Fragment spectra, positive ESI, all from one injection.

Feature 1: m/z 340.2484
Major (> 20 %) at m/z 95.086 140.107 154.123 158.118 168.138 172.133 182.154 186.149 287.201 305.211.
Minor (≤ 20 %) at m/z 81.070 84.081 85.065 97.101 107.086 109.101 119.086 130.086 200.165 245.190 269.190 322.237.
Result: Composition C19H34NO4+; not identified further. Confidence 0.99. RT = 520 s.
Annotated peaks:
81.070: C6H9+
85.065: C5H9O+
95.086: C7H11+
97.101: C7H13+
107.086: C8H11+
109.101: C8H13+
119.086: C9H11+
154.123: C9H16NO+ (C10H18O3 lost)
158.118: C8H16NO2+ (C11H18O2 lost)
168.138: C10H18NO+ (C9H16O3 lost)
172.133: C9H18NO2+ (C10H16O2 lost)
182.154: C11H20NO+ (C8H14O3 lost)
186.149: C10H20NO2+ (C9H14O2 lost)
200.165: C11H22NO2+ (C8H12O2 lost)
245.190: C17H25O+ (C2H9NO3 lost)
269.190: C19H25O+ (H9NO3 lost)
287.201: C19H27O2+ (2 H2O + NH3 lost)
305.211: C19H29O3+ (H2O + NH3 lost)

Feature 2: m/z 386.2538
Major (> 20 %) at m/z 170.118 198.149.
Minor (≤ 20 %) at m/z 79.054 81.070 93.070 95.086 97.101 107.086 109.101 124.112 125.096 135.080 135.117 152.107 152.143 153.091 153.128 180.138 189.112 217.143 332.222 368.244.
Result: C20H36NO6+; most likely C20H35NO6 as [M+H]+. No structure assigned. Confidence 0.98. RT = 522 s.
Annotated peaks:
79.054: C6H7+
81.070: C6H9+
93.070: C7H9+
95.086: C7H11+
97.101: C7H13+
107.086: C8H11+
109.101: C8H13+
124.112: C8H14N+
125.096: C8H13O+
135.080: C9H11O+
135.117: C10H15+
152.107: C9H14NO+
152.143: C10H18N+
153.091: C9H13O2+
153.128: C10H17O+
170.118: C9H16NO2+
180.138: C11H18NO+
189.112: C9H17O4+ (C11H19NO2 lost)
198.149: C11H20NO2+ (C9H16O4 lost)
217.143: C11H21O4+ (C9H15NO2 lost)
332.222: C20H30NO3+ (3 H2O lost)
368.244: C20H34NO5+ (H2O lost)
Possible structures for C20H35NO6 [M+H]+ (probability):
O=C(O)CCCCCCCCCC(=O)NC(=O)CCCCCCCC(=O)O (in silico): 21%
none of these: 79%

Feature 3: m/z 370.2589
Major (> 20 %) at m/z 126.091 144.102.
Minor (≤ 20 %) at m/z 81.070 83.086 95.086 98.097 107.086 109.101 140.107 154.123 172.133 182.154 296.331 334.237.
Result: Composition C20H36NO5+; not identified further. Confidence 0.97. RT = 524 s.
Annotated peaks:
81.070: C6H9+
83.086: C6H11+
95.086: C7H11+
98.097: C6H12N+
107.086: C8H11+
109.101: C8H13+
126.091: C7H12NO+
140.107: C8H14NO+
144.102: C7H14NO2+
154.123: C9H16NO+
172.133: C9H18NO2+ (C11H18O3 lost)
182.154: C11H20NO+ (C9H16O4 lost)
334.237: C20H32NO3+ (2 H2O lost)

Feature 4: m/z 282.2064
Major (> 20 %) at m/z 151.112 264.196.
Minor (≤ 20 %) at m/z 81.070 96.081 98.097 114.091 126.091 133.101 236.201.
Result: Composition C16H28NO3+; not identified further. Confidence 1.00. RT = 525 s.
Annotated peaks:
81.070: C6H9+
96.081: C6H10N+ (C10H18O3 lost)
98.097: C6H12N+ (C10H16O3 lost)
114.091: C6H12NO+ (C10H16O2 lost)
126.091: C7H12NO+ (C9H16O2 lost)
133.101: C10H13+ (C6H15NO3 lost)
151.112: C10H15O+ (C6H13NO2 lost)
236.201: C15H26NO+ (CH2O2 lost)
264.196: C16H26NO2+ (H2O lost)

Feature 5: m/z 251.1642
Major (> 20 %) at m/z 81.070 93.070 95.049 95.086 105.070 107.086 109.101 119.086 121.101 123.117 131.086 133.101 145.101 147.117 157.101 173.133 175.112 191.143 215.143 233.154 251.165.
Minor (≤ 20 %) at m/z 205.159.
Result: Composition C15H23O3+; not identified further. Confidence 1.00. RT = 525 s.
Annotated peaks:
81.070: C6H9+ (C9H14O3 lost)
93.070: C7H9+ (C8H14O3 lost)
95.049: C6H7O+ (C9H16O2 lost)
95.086: C7H11+ (C8H12O3 lost)
105.070: C8H9+ (C7H14O3 lost)
107.086: C8H11+ (C7H12O3 lost)
109.101: C8H13+ (C7H10O3 lost)
119.086: C9H11+ (C6H12O3 lost)
121.101: C9H13+ (C6H10O3 lost)
123.117: C9H15+ (C6H8O3 lost)
131.086: C10H11+ (C5H12O3 lost)
133.101: C10H13+ (C5H10O3 lost)
145.101: C11H13+ (C4H10O3 lost)
147.117: C11H15+ (C4H8O3 lost)
157.101: C12H13+ (C3H10O3 lost)
173.133: C13H17+ (C2H6O3 lost)
175.112: C12H15O+ (C3H8O2 lost)
191.143: C13H19O+ (C2H4O2 lost)
205.159: C14H21O+ (CH2O2 lost)
215.143: C15H19O+ (2 H2O lost)
233.154: C15H21O2+ (H2O lost)
251.165: C15H23O3+ (precursor)

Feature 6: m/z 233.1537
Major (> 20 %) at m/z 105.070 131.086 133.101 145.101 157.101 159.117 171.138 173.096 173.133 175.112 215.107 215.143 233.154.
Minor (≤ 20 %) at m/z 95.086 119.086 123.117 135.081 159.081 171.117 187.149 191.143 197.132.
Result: Composition C15H21O2+; not identified further. Confidence 1.00. Possibly an in-source product of scan 5. RT = 525 s.
Annotated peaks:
95.086: C7H11+ (C8H10O2 lost)
105.070: C8H9+ (C7H12O2 lost)
119.086: C9H11+ (C6H10O2 lost)
123.117: C9H15+ (C6H6O2 lost)
131.086: C10H11+ (C5H10O2 lost)
133.101: C10H13+ (C5H8O2 lost)
135.081: C9H11O+ (C6H10O lost)
145.101: C11H13+ (C4H8O2 lost)
157.101: C12H13+ (C3H8O2 lost)
159.081: C11H11O+ (C4H10O lost)
159.117: C12H15+ (C3H6O2 lost)
171.117: C13H15+ (C2H6O2 lost)
173.096: C12H13O+ (C3H8O lost)
173.133: C13H17+ (C2H4O2 lost)
175.112: C12H15O+ (C3H6O lost)
187.149: C14H19+ (CH2O2 lost)
191.143: C13H19O+ (C2H2O lost)
197.132: C15H17+ (2 H2O lost)
215.143: C15H19O+ (H2O lost)
233.154: C15H21O2+ (precursor)

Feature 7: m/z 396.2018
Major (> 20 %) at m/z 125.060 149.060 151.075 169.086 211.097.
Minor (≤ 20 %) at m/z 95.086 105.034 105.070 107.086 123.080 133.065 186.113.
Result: C20H30NO7+; most likely C20H26O7 as [M+NH4]+. No structure assigned. Confidence 0.99. RT = 527 s.
Annotated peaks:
95.086: C7H11+
105.034: C7H5O+
105.070: C8H9+
107.086: C8H11+
123.080: C8H11O+
125.060: C7H9O2+
133.065: C9H9O+
149.060: C9H9O2+
151.075: C9H11O2+
169.086: C9H13O3+
186.113: C9H16NO3+
211.097: C11H15O4+ (C9H15NO3 lost)

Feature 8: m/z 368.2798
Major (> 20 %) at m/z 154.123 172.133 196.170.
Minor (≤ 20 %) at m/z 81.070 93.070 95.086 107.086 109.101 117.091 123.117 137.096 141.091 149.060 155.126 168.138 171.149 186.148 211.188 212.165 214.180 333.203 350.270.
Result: Composition C21H38NO4+; not identified further. Confidence 0.99. RT = 528 s.
Annotated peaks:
81.070: C6H9+
93.070: C7H9+
95.086: C7H11+
107.086: C8H11+
109.101: C8H13+
117.091: C6H13O2+
123.117: C9H15+
137.096: C9H13O+
141.091: C8H13O2+
149.060: C9H9O2+
154.123: C9H16NO+
168.138: C10H18NO+
172.133: C9H18NO2+ (C12H20O2 lost)
186.148: C10H20NO2+ (C11H18O2 lost)
196.170: C12H22NO+ (C9H16O3 lost)
212.165: C12H22NO2+ (C9H16O2 lost)
214.180: C12H24NO2+ (C9H14O2 lost)

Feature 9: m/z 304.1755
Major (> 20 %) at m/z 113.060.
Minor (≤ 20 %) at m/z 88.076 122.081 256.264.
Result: Composition C14H26NO6+; not identified further. Likely class: Carboxylic acids and derivatives. Confidence 1.00. RT = 528 s.
Annotated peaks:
113.060: C6H9O2+ (C8H17NO4 lost)

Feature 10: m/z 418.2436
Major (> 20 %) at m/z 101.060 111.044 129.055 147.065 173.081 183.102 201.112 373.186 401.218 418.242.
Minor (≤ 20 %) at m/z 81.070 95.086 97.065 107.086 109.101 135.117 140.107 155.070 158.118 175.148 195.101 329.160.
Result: Composition C20H36NO8+; not identified further. Confidence 1.00. RT = 529 s.
Annotated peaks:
81.070: C6H9+
95.086: C7H11+
97.065: C6H9O+
101.060: C5H9O2+
107.086: C8H11+
109.101: C8H13+
111.044: C6H7O2+
129.055: C6H9O3+
135.117: C10H15+
147.065: C6H11O4+
155.070: C8H11O3+
158.118: C8H16NO2+
173.081: C8H13O4+
175.148: C13H19+
183.102: C10H15O3+
195.101: C11H15O3+
201.112: C10H17O4+
329.160: C16H25O7+ (C4H11NO lost)
373.186: C18H29O8+ (C2H7N lost)
401.218: C20H33O8+ (NH3 lost)
418.242: C20H36NO8+ (precursor)

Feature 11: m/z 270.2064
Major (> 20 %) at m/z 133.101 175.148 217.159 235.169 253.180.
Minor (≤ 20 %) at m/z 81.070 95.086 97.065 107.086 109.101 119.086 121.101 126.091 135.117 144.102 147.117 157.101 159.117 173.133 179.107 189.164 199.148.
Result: Composition C15H28NO3+; not identified further. Confidence 1.00. RT = 530 s.
Annotated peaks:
81.070: C6H9+ (C9H19NO3 lost)
95.086: C7H11+ (C8H17NO3 lost)
97.065: C6H9O+ (C9H19NO2 lost)
107.086: C8H11+ (C7H17NO3 lost)
109.101: C8H13+ (C7H15NO3 lost)
119.086: C9H11+ (C6H17NO3 lost)
121.101: C9H13+ (C6H15NO3 lost)
133.101: C10H13+ (C5H15NO3 lost)
135.117: C10H15+ (C5H13NO3 lost)
147.117: C11H15+ (C4H13NO3 lost)
157.101: C12H13+ (C3H15NO3 lost)
159.117: C12H15+ (C3H13NO3 lost)
173.133: C13H17+ (C2H11NO3 lost)
175.148: C13H19+ (C2H9NO3 lost)
189.164: C14H21+ (CH7NO3 lost)
199.148: C15H19+ (H9NO3 lost)
217.159: C15H21O+ (2 H2O + NH3 lost)
235.169: C15H23O2+ (H2O + NH3 lost)
253.180: C15H25O3+ (NH3 lost)

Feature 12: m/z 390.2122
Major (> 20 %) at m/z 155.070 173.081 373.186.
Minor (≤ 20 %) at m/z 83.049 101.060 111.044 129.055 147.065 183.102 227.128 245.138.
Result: C18H32NO8+; most likely C18H28O8 as [M+NH4]+. No structure assigned. Likely class: Carboxylic acids and derivatives. Confidence 1.00. RT = 532 s.
Annotated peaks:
83.049: C5H7O+
101.060: C5H9O2+
111.044: C6H7O2+
129.055: C6H9O3+
147.065: C6H11O4+
155.070: C8H11O3+
173.081: C8H13O4+
183.102: C10H15O3+
227.128: C12H19O4+ (C6H13NO4 lost)
245.138: C12H21O5+ (C6H11NO3 lost)
373.186: C18H29O8+ (NH3 lost)
Possible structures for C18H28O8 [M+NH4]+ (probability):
O=C1CCCCC(=O)OCCOC(=O)CCCCC(=O)OCCCCO1 (in silico): 11%
none of these: 89%

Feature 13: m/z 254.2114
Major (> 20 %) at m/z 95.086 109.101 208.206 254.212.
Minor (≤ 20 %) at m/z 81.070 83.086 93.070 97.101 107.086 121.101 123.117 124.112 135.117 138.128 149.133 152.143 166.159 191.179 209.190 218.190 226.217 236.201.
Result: Composition C15H28NO2+; not identified further. Confidence 0.99. RT = 533 s.
Annotated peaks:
81.070: C6H9+ (C9H19NO2 lost)
83.086: C6H11+ (C9H17NO2 lost)
93.070: C7H9+ (C8H19NO2 lost)
95.086: C7H11+ (C8H17NO2 lost)
97.101: C7H13+ (C8H15NO2 lost)
107.086: C8H11+ (C7H17NO2 lost)
109.101: C8H13+ (C7H15NO2 lost)
121.101: C9H13+ (C6H15NO2 lost)
123.117: C9H15+ (C6H13NO2 lost)
124.112: C8H14N+ (C7H14O2 lost)
135.117: C10H15+ (C5H13NO2 lost)
138.128: C9H16N+ (C6H12O2 lost)
149.133: C11H17+ (C4H11NO2 lost)
152.143: C10H18N+ (C5H10O2 lost)
166.159: C11H20N+ (C4H8O2 lost)
191.179: C14H23+ (CH5NO2 lost)
208.206: C14H26N+ (CH2O2 lost)
209.190: C14H25O+ (CH3NO lost)
218.190: C15H24N+ (2 H2O lost)
226.217: C14H28NO+ (CO lost)
236.201: C15H26NO+ (H2O lost)
254.212: C15H28NO2+ (precursor)

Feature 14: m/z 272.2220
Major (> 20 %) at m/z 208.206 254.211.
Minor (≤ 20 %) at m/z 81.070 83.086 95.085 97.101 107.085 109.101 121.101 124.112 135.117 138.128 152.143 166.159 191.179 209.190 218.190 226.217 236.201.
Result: C15H30NO3+; most likely C15H29NO3 as [M+H]+. No structure assigned. Confidence 0.98. RT = 533 s.
Annotated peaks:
81.070: C6H9+ (C9H21NO3 lost)
83.086: C6H11+ (C9H19NO3 lost)
95.085: C7H11+ (C8H19NO3 lost)
97.101: C7H13+ (C8H17NO3 lost)
107.085: C8H11+ (C7H19NO3 lost)
109.101: C8H13+ (C7H17NO3 lost)
121.101: C9H13+ (C6H17NO3 lost)
124.112: C8H14N+ (C7H16O3 lost)
135.117: C10H15+ (C5H15NO3 lost)
138.128: C9H16N+ (C6H14O3 lost)
152.143: C10H18N+ (C5H12O3 lost)
166.159: C11H20N+ (C4H10O3 lost)
191.179: C14H23+ (CH7NO3 lost)
208.206: C14H26N+ (CH2O2 + H2O lost)
209.190: C14H25O+ (CH5NO2 lost)
218.190: C15H24N+ (3 H2O lost)
226.217: C14H28NO+ (CH2O2 lost)
236.201: C15H26NO+ (2 H2O lost)
254.211: C15H28NO2+ (H2O lost)
Possible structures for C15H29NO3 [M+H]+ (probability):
15-amino-15-oxopentadecanoic acid, NC(=O)CCCCCCCCCCCCCC(=O)O (in silico): 16%
none of these: 84%

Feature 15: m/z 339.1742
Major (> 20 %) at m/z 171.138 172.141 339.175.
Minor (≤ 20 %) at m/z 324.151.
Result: No annotation. RT = 534 s

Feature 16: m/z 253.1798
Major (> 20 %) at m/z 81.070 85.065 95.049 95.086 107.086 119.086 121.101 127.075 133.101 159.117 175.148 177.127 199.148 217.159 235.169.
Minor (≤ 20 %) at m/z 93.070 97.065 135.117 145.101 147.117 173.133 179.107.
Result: Composition C15H25O3+; not identified further. Confidence 1.00. RT = 537 s.
Annotated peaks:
81.070: C6H9+ (C9H16O3 lost)
85.065: C5H9O+ (C10H16O2 lost)
93.070: C7H9+ (C8H16O3 lost)
95.049: C6H7O+ (C9H18O2 lost)
95.086: C7H11+ (C8H14O3 lost)
97.065: C6H9O+ (C9H16O2 lost)
107.086: C8H11+ (C7H14O3 lost)
119.086: C9H11+ (C6H14O3 lost)
121.101: C9H13+ (C6H12O3 lost)
127.075: C7H11O2+ (C8H14O lost)
133.101: C10H13+ (C5H12O3 lost)
135.117: C10H15+ (C5H10O3 lost)
147.117: C11H15+ (C4H10O3 lost)
159.117: C12H15+ (C3H10O3 lost)
173.133: C13H17+ (C2H8O3 lost)
175.148: C13H19+ (C2H6O3 lost)
177.127: C12H17O+ (C3H8O2 lost)
179.107: C11H15O2+ (C4H10O lost)
199.148: C15H19+ (3 H2O lost)
217.159: C15H21O+ (2 H2O lost)
235.169: C15H23O2+ (H2O lost)

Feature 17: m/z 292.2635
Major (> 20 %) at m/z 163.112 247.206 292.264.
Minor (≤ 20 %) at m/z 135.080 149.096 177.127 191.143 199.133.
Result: Composition C19H34NO+; not identified further. Likely class: Benzene and substituted derivatives. Confidence 1.00. RT = 538 s.
Annotated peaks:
135.080: C9H11O+ (C10H23N lost)
149.096: C10H13O+ (C9H21N lost)
163.112: C11H15O+ (C8H19N lost)
177.127: C12H17O+ (C7H17N lost)
191.143: C13H19O+ (C6H15N lost)
247.206: C17H27O+ (C2H7N lost)
292.264: C19H34NO+ (precursor)

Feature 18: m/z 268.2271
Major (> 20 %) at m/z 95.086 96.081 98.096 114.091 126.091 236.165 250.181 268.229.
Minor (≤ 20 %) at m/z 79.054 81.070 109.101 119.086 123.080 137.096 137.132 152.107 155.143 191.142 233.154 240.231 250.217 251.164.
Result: Composition C16H30NO2+; not identified further. Confidence 0.99. RT = 539 s.
Annotated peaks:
79.054: C6H7+ (C10H23NO2 lost)
81.070: C6H9+ (C10H21NO2 lost)
95.086: C7H11+ (C9H19NO2 lost)
96.081: C6H10N+ (C10H20O2 lost)
98.096: C6H12N+ (C10H18O2 lost)
109.101: C8H13+ (C8H17NO2 lost)
114.091: C6H12NO+ (C10H18O lost)
119.086: C9H11+ (C7H19NO2 lost)
123.080: C8H11O+ (C8H19NO lost)
126.091: C7H12NO+ (C9H18O lost)
137.096: C9H13O+ (C7H17NO lost)
137.132: C10H17+ (C6H13NO2 lost)
152.107: C9H14NO+ (C7H16O lost)
155.143: C10H19O+ (C6H11NO lost)
191.142: C13H19O+ (C3H11NO lost)
240.231: C15H30NO+ (CO lost)
250.217: C16H28NO+ (H2O lost)
268.229: C16H30NO2+ (precursor)

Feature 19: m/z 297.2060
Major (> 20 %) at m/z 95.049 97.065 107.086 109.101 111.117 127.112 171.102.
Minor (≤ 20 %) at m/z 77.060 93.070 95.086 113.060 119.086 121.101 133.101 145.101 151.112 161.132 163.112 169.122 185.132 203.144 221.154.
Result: Composition C17H29O4+; not identified further. Confidence 0.91. RT = 540 s.
Annotated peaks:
77.060: C3H9O2+
93.070: C7H9+
95.049: C6H7O+
95.086: C7H11+
97.065: C6H9O+
107.086: C8H11+ (C9H18O4 lost)
109.101: C8H13+ (C9H16O4 lost)
111.117: C8H15+ (C9H14O4 lost)
113.060: C6H9O2+ (C11H20O2 lost)
119.086: C9H11+ (C8H18O4 lost)
121.101: C9H13+ (C8H16O4 lost)
127.112: C8H15O+ (C9H14O3 lost)
133.101: C10H13+ (C7H16O4 lost)
145.101: C11H13+ (C6H16O4 lost)
151.112: C10H15O+ (C7H14O3 lost)
161.132: C12H17+ (C5H12O4 lost)
163.112: C11H15O+ (C6H14O3 lost)
169.122: C10H17O2+ (C7H12O2 lost)
171.102: C9H15O3+ (C8H14O lost)
185.132: C14H17+ (C3H12O4 lost)
203.144: C14H19O+ (C3H10O3 lost)
221.154: C14H21O2+ (C3H8O2 lost)

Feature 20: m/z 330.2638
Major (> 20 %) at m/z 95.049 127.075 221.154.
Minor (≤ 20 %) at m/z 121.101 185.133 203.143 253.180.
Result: C18H36NO4+; most likely C18H32O4 as [M+NH4]+. No structure assigned. Confidence 0.90. RT = 540 s.
Annotated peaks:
95.049: C6H7O+
121.101: C9H13+
127.075: C7H11O2+
253.180: C15H25O3+ (C3H11NO lost)

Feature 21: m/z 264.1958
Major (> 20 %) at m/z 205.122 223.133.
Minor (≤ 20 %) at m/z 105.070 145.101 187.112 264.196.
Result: Composition C16H26NO2+; not identified further. Confidence 0.96. RT = 541 s.
Annotated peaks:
105.070: C8H9+ (C8H17NO2 lost)
145.101: C11H13+ (C5H13NO2 lost)
187.112: C13H15O+ (C3H11NO lost)
205.122: C13H17O2+ (C3H9N lost)
264.196: C16H26NO2+ (precursor)

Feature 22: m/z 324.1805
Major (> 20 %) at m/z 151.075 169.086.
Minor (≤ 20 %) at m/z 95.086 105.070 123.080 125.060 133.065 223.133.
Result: Composition C17H26NO5+; not identified further. Confidence 1.00. RT = 542 s.
Annotated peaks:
95.086: C7H11+
105.070: C8H9+
123.080: C8H11O+
125.060: C7H9O2+ (C10H17NO3 lost)
133.065: C9H9O+ (C8H17NO4 lost)
151.075: C9H11O2+ (C8H15NO3 lost)
169.086: C9H13O3+ (C8H13NO2 lost)
223.133: C13H19O3+ (C4H7NO2 lost)

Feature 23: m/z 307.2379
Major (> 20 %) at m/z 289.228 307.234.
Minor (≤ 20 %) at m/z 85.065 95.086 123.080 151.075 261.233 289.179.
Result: No confident match or formula. RT = 543 s

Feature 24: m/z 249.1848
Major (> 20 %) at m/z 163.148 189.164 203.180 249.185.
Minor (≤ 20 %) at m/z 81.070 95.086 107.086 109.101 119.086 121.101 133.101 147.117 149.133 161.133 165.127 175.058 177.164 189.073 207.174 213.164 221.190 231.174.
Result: Composition C16H25O2+; not identified further. Confidence 1.00. RT = 546 s.
Annotated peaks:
81.070: C6H9+ (C10H16O2 lost)
95.086: C7H11+ (C9H14O2 lost)
107.086: C8H11+ (C8H14O2 lost)
109.101: C8H13+ (C8H12O2 lost)
119.086: C9H11+ (C7H14O2 lost)
121.101: C9H13+ (C7H12O2 lost)
133.101: C10H13+ (C6H12O2 lost)
147.117: C11H15+ (C5H10O2 lost)
149.133: C11H17+ (C5H8O2 lost)
161.133: C12H17+ (C4H8O2 lost)
163.148: C12H19+ (C4H6O2 lost)
165.127: C11H17O+ (C5H8O lost)
177.164: C13H21+ (C3H4O2 lost)
189.164: C14H21+ (C2H4O2 lost)
203.180: C15H23+ (CH2O2 lost)
207.174: C14H23O+ (C2H2O lost)
213.164: C16H21+ (2 H2O lost)
221.190: C15H25O+ (CO lost)
231.174: C16H23O+ (H2O lost)
249.185: C16H25O2+ (precursor)

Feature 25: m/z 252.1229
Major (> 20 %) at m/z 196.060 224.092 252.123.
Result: Composition C13H18NO4+; not identified further. Likely class: Pyridines and derivatives. Confidence 1.00. RT = 546 s.
Annotated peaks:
196.060: C9H10NO4+ (C4H8 lost)
224.092: C11H14NO4+ (C2H4 lost)
252.123: C13H18NO4+ (precursor)

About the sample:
Source given for the study: environmental samples
Instrument: Q Exactive
Study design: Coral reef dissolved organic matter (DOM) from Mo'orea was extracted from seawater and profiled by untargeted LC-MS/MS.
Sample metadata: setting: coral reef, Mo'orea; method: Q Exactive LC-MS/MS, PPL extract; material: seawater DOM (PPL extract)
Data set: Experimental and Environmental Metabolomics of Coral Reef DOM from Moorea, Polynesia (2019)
